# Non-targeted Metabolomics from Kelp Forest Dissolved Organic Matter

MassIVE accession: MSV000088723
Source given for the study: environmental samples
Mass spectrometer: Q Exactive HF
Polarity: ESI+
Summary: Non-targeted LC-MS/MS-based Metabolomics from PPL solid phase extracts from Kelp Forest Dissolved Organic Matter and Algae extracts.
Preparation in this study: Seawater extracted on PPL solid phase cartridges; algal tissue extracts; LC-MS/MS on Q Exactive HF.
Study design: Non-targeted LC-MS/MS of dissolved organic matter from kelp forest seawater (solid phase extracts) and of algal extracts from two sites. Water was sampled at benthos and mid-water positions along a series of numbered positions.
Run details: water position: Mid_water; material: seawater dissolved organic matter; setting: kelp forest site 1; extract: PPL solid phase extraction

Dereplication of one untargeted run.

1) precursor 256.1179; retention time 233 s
pic 122.0603 / 7 C7H8NO+ (C5H10O4 lost), pic 136.0757 / 11 C8H10NO+ (C4H8O4 lost), pic 150.0549 / 4 C8H8NO2+ (C4H10O3 lost), pic 164.0706 / 17 C9H10NO2+ (C3H8O3 lost), pic 168.1020 / 5 C9H14NO2+ (C3H4O3 lost)
pic 179.0703 / 3, pic 182.0814 / 4 C9H12NO3+ (C3H6O2 lost), pic 192.0655 / 48 C10H10NO3+ (C2H8O2 lost), pic 196.0968 / 39 C10H14NO3+ (C2H4O2 lost), pic 224.0917 / 100 C11H14NO4+ (CH4O lost)
Assignment: Ion formula C12H18NO5+; adduct and structure open.

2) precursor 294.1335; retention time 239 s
pic 120.0810 / 3, pic 178.0857 / 5 C10H12NO2+ (C5H8O3 lost), pic 190.0863 / 14 C11H12NO2+ (C4H8O3 lost), pic 216.1011 / 7, pic 220.0983 / 3
pic 234.1125 / 100 C13H16NO3+ (C2H4O2 lost), pic 244.0971 / 3, pic 248.1292 / 3, pic 262.1085 / 4 C14H16NO4+ (CH4O lost), pic 276.1242 / 3
Assignment: Ion formula C15H20NO5+; adduct and structure open.

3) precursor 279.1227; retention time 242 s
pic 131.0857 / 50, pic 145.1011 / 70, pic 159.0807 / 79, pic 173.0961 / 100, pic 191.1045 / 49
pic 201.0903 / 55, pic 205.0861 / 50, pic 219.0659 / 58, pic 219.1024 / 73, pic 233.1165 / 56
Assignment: Not annotated.

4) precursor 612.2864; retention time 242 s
pic 74.0971 / 7, pic 82.0658 / 4, pic 110.0604 / 13, pic 111.0444 / 3, pic 124.0760 / 37
pic 125.0599 / 33 C7H9O2+, pic 142.0863 / 59, pic 166.0861 / 4 C9H12NO2+, pic 184.0969 / 100 C9H14NO3+, pic 216.1239 / 9 C10H18NO4+
Assignment: Formula only (level 4): ion C26H46NO15+; adduct uncertain.

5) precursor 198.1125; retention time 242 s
pic 93.0704 / 17 C7H9+ (C3H7NO3 lost), pic 95.0860 / 19 C7H11+ (C3H5NO3 lost), pic 107.0495 / 2, pic 121.0650 / 100 C8H9O+ (C2H7NO2 lost), pic 122.0731 / 3
pic 123.0807 / 9 C8H11O+ (C2H5NO2 lost), pic 124.0758 / 7 C7H10NO+ (C3H6O2 lost), pic 138.0913 / 7 C8H12NO+ (C2H4O2 lost), pic 149.0598 / 15 C9H9O2+ (CH7NO lost), pic 198.1117 / 10 C10H16NO3+ precursor
Assignment: Ion formula C10H16NO3+; adduct and structure open.

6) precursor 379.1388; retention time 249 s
pic 74.0971 / 31, pic 159.0803 / 32 C11H11O+, pic 201.0915 / 35 C13H13O2+ (C6H10O6 lost), pic 213.0909 / 40 C14H13O2+ (C5H10O6 lost), pic 227.1066 / 32 C15H15O2+ (C4H8O6 lost)
pic 255.1024 / 30 C16H15O3+ (C3H8O5 lost), pic 273.1133 / 37 C16H17O4+ (C3H6O4 lost), pic 301.1086 / 36, pic 347.1161 / 37, pic 379.1397 / 100 C19H23O8+ precursor
Assignment: Ion formula C19H23O8+; adduct and structure open.

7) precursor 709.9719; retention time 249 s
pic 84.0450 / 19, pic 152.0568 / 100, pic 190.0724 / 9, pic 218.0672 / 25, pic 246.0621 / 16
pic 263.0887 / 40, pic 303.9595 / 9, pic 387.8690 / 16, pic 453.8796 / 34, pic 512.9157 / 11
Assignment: No confident match or formula.

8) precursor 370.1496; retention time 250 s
pic 74.0970 / 100 C4H12N+, pic 208.1192 / 12 C8H18NO5+ (C9H6O3 lost), pic 218.1591 / 16, pic 274.1098 / 10, pic 278.1024 / 11 C14H16NO5+ (C3H8O3 lost)
pic 292.1193 / 20 C15H18NO5+ (C2H6O3 lost), pic 307.1162 / 10, pic 310.1285 / 11 C15H20NO6+ (C2H4O2 lost), pic 338.1234 / 14 C16H20NO7+ (CH4O lost), pic 352.1392 / 10 C17H22NO7+ (H2O lost)
Assignment: Tentative composition C17H24NO8+.

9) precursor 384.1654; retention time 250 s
pic 57.0707 / 8 C4H9+, pic 74.0971 / 100 C4H12N+, pic 149.0963 / 7 C10H13O+, pic 196.0970 / 7 C10H14NO3+ (C8H12O5 lost), pic 289.1074 / 7 C16H17O5+ (C2H9NO3 lost)
pic 292.1200 / 10, pic 306.1335 / 9 C16H20NO5+ (C2H6O3 lost), pic 324.1444 / 9 C16H22NO6+ (C2H4O2 lost), pic 349.1278 / 8 C18H21O7+ (H2O + NH3 lost), pic 352.1388 / 11 C17H22NO7+ (CH4O lost)
Assignment: Ion formula C18H26NO8+; adduct and structure open.

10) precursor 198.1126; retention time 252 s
pic 124.0759 / 100 C7H10NO+ (C3H6O2 lost), pic 138.0914 / 21 C8H12NO+ (C2H4O2 lost), pic 166.0864 / 11 C9H12NO2+ (CH4O lost), pic 198.1125 / 31 C10H16NO3+ precursor
Assignment: C10H16NO3+; most likely C10H15NO3 as [M+H]+. No structure assigned.

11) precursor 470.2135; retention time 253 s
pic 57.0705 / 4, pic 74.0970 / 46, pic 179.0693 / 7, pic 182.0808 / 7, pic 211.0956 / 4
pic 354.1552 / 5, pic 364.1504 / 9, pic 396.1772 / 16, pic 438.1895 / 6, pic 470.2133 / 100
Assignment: Not annotated.

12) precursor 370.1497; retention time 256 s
pic 74.0970 / 100 C4H12N+, pic 232.0980 / 12 C13H14NO3+ (C4H10O5 lost), pic 250.1079 / 12 C13H16NO4+ (C4H8O4 lost), pic 260.0924 / 13 C14H14NO4+ (C3H10O4 lost), pic 275.0908 / 14
pic 278.1033 / 16 C14H16NO5+ (C3H8O3 lost), pic 292.1184 / 23 C15H18NO5+ (C2H6O3 lost), pic 310.1270 / 15, pic 320.1138 / 19 C16H18NO6+ (CH6O2 lost), pic 338.1233 / 26 C16H20NO7+ (CH4O lost)
Assignment: Ion formula C17H24NO8+; adduct and structure open.

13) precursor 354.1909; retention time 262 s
pic 80.0500 / 65 C5H6N+, pic 88.0398 / 68 C3H6NO2+, pic 95.0860 / 49 C7H11+, pic 140.0706 / 36 C7H10NO2+, pic 166.0863 / 28 C9H12NO2+ (C9H16O4 lost)
pic 202.1226 / 38 C13H16NO+ (C5H12O5 lost), pic 234.1487 / 35 C14H20NO2+ (C4H8O4 lost), pic 262.1433 / 36 C15H20NO3+ (C3H8O3 lost), pic 294.1699 / 100 C16H24NO4+ (C2H4O2 lost), pic 354.1916 / 62 C18H28NO6+ precursor
Assignment: C18H28NO6+; most likely C18H27NO6 as [M+H]+. No structure assigned.
Ranked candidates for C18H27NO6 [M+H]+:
- COC(=O)CC1C(C(C)=CC=CC(C)C(=O)OC)CNC1C(=O)OC (in silico) 14%
- none of these 86%

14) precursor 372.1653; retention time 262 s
pic 57.0706 / 9 C4H9+, pic 74.0970 / 100, pic 217.0858 / 6, pic 249.1125 / 5 C14H17O4+ (C3H9NO4 lost), pic 259.0963 / 5 C15H15O4+ (C2H11NO4 lost)
pic 277.1054 / 6, pic 309.1322 / 5, pic 323.1120 / 5, pic 337.1275 / 6, pic 340.1316 / 7
Assignment: Ion formula C17H26NO8+; adduct and structure open.

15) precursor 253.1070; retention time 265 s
pic 119.0856 / 40 C9H11+ (C4H6O5 lost), pic 133.0650 / 36 C9H9O+ (C4H8O4 lost), pic 147.0806 / 45 C10H11O+ (C3H6O4 lost), pic 151.0754 / 40 C9H11O2+ (C4H6O3 lost), pic 165.0910 / 39 C10H13O2+ (C3H4O3 lost)
pic 175.0753 / 59 C11H11O2+ (C2H6O3 lost), pic 179.0706 / 36 C10H11O3+ (C3H6O2 lost), pic 193.0496 / 31 C10H9O4+ (C3H8O lost), pic 193.0854 / 100 C11H13O3+ (C2H4O2 lost), pic 221.0790 / 36
Assignment: Ion formula C13H17O5+; adduct and structure open.

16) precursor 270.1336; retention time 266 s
pic 136.0757 / 22 C8H10NO+ (C5H10O4 lost), pic 152.1070 / 4, pic 154.0862 / 12 C8H12NO2+ (C5H8O3 lost), pic 164.0699 / 3, pic 178.0860 / 4
pic 182.0810 / 6 C9H12NO3+ (C4H8O2 lost), pic 196.0968 / 100 C10H14NO3+ (C3H6O2 lost), pic 210.1127 / 5 C11H16NO3+ (C2H4O2 lost), pic 238.1075 / 5 C12H16NO4+ (CH4O lost), pic 270.1339 / 10 C13H20NO5+ precursor
Assignment: Ion formula C13H20NO5+; adduct and structure open.

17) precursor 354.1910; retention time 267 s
pic 74.0970 / 33 C4H12N+, pic 80.0500 / 38 C5H6N+, pic 88.0398 / 76 C3H6NO2+, pic 95.0860 / 54 C7H11+, pic 126.0914 / 31 C7H12NO+
pic 202.1225 / 91 C13H16NO+ (C5H12O5 lost), pic 234.1490 / 41 C14H20NO2+ (C4H8O4 lost), pic 262.1437 / 74 C15H20NO3+ (C3H8O3 lost), pic 294.1697 / 100 C16H24NO4+ (C2H4O2 lost), pic 354.1911 / 70 C18H28NO6+ precursor
Assignment: C18H28NO6+; most likely C18H27NO6 as [M+H]+. No structure assigned.
Ranked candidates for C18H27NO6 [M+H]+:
- COC(=O)CC1C(C(C)=CC=CC(C)C(=O)OC)CNC1C(=O)OC (in silico) 14%
- none of these 86%

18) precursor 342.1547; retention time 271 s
pic 57.0706 / 13 C4H9+, pic 74.0970 / 100 C4H12N+, pic 178.1592 / 9 C12H20N+ (C4H4O7 lost), pic 179.1624 / 9, pic 218.8803 / 9
pic 219.1010 / 14 C13H15O3+ (C3H9NO4 lost), pic 250.1075 / 19 C13H16NO4+ (C3H8O3 lost), pic 264.1229 / 16 C14H18NO4+ (C2H6O3 lost), pic 306.2425 / 33, pic 310.1290 / 27 C15H20NO6+ (CH4O lost)
Assignment: Ion formula C16H24NO7+; adduct and structure open.

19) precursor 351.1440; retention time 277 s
pic 185.0962 / 59 C13H13O+ (C5H10O6 lost), pic 189.0907 / 54 C12H13O2+ (C6H10O5 lost), pic 203.1067 / 56 C13H15O2+ (C5H8O5 lost), pic 213.0910 / 67 C14H13O2+ (C4H10O5 lost), pic 217.0850 / 54
pic 227.1075 / 58 C15H15O2+ (C3H8O5 lost), pic 231.1006 / 68, pic 245.1173 / 68 C15H17O3+ (C3H6O4 lost), pic 273.1125 / 72 C16H17O4+ (C2H6O3 lost), pic 351.1457 / 100 C18H23O7+ precursor
Assignment: C18H23O7+; most likely C18H22O7 as [M+H]+. No structure assigned.

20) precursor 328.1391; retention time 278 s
pic 74.0970 / 49 C4H12N+, pic 164.0701 / 22 C9H10NO2+ (C6H12O5 lost), pic 176.0700 / 20 C10H10NO2+ (C5H12O5 lost), pic 194.0813 / 32 C10H12NO3+ (C5H10O4 lost), pic 208.0968 / 73 C11H14NO3+ (C4H8O4 lost)
pic 236.0919 / 100 C12H14NO4+ (C3H8O3 lost), pic 254.1026 / 20 C12H16NO5+ (C3H6O2 lost), pic 264.0858 / 18, pic 268.1184 / 43 C13H18NO5+ (C2H4O2 lost), pic 296.1133 / 57 C14H18NO6+ (CH4O lost)
Assignment: C15H22NO7+; most likely C15H21NO7 as [M+H]+. No structure assigned.
